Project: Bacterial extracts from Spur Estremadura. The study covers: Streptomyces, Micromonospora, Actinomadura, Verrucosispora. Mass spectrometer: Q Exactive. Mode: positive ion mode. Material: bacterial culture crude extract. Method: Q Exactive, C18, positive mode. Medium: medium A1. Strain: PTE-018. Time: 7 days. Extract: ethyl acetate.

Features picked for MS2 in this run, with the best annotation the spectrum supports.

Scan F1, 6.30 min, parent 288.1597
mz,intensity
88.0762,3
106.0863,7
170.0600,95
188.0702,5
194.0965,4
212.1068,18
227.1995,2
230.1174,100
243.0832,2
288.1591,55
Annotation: The ion is C17H22NO3+. Confidence 0.98.
Annotated peaks: 106.0863 C4H12NO2+ (loss of C13H10O) | 170.0600 C11H8NO+ (loss of C6H14O2) | 188.0702 C11H10NO2+ (loss of C6H12O) | 194.0965 C14H12N+ (loss of C3H10O3) | 212.1068 C14H14NO+ (loss of C3H8O2) | 230.1174 C14H16NO2+ (loss of C3H6O) | 288.1591 precursor

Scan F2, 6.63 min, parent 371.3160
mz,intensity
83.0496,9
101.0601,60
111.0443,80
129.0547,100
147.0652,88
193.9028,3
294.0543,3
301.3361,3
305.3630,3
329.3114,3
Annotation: C22H43O4+; most likely C22H42O4 as [M+H]+. No structure assigned. Confidence 0.98.
Possible structures for C22H42O4 [M+H]+ (probability): 0.30 Di(2-ethylhexyl) adipate, CCCCC(CC)COC(=O)CCCCC(=O)OCC(CC)CCCC | 0.05 bis(2,2,4-trimethylpentyl) hexanedioate, CC(C)CC(C)(C)COC(=O)CCCCC(=O)OCC(C)(C)CC(C)C | 0.04 Dioctyl adipate, CCCCCCCCOC(=O)CCCCC(=O)OCCCCCCCC | 0.61 none of these
Annotated peaks: 83.0496 C5H7O+ | 101.0601 C5H9O2+ | 111.0443 C6H7O2+ | 129.0547 C6H9O3+ | 147.0652 C6H11O4+

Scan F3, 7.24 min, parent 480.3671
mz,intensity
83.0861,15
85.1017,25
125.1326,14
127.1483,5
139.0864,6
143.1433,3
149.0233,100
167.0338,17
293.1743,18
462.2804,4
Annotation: C28H50NO5+; most likely C28H46O5 as [M+NH4]+. No structure assigned. Confidence 0.91.
Annotated peaks: 83.0861 C6H11+ | 85.1017 C6H13+ | 125.1326 C9H17+ | 127.1483 C9H19+ | 149.0233 C8H5O3+ | 167.0338 C8H7O4+

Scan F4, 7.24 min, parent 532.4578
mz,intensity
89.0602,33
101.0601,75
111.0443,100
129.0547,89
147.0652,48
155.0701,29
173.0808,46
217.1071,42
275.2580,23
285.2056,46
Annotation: Ion C30H62NO6+; neutral C30H58O6, RDBE 2; structure open.
Annotated peaks: 101.0601 C5H9O2+ | 111.0443 C6H7O2+ | 129.0547 C6H9O3+ | 147.0652 C6H11O4+ | 155.0701 C8H11O3+ | 173.0808 C8H13O4+ | 217.1071 C10H17O5+ | 275.2580 C16H35O3+

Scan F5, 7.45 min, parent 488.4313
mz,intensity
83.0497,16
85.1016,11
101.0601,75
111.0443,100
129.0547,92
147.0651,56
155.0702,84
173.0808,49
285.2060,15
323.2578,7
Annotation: C28H58NO5+; most likely C28H54O5 as [M+NH4]+. No structure assigned. Confidence 0.97.
Annotated peaks: 83.0497 C5H7O+ | 85.1016 C6H13+ | 101.0601 C5H9O2+ | 111.0443 C6H7O2+ | 129.0547 C6H9O3+ | 147.0651 C6H11O4+ | 155.0702 C8H11O3+ | 173.0808 C8H13O4+

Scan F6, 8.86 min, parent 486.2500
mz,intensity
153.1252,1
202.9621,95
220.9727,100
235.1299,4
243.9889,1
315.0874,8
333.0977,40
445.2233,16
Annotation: The ion is C22H41NNaO7S+. Another ion of the same compound would help confirm this. Confidence 0.96.
Annotated peaks: 202.9621 C4H4NaO6S+ | 220.9727 C4H6NaO7S+ | 315.0874 C12H20NaO6S+ (loss of C10H21NO) | 333.0977 C12H22NaO7S+ (loss of C10H19N) | 445.2233 C20H38NaO7S+ (loss of C2H3N)

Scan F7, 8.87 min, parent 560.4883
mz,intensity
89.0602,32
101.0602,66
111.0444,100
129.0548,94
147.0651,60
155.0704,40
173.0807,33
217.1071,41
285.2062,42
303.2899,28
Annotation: Ion formula probably C32H66NO6+. Confidence 0.51.
Annotated peaks: 101.0602 C5H9O2+ | 111.0444 C6H7O2+ | 129.0548 C6H9O3+ | 147.0651 C6H11O4+ | 155.0704 C8H11O3+ | 173.0807 C8H13O4+ | 217.1071 C10H17O5+ | 285.2062 C16H29O4+ | 303.2899 C18H39O3+
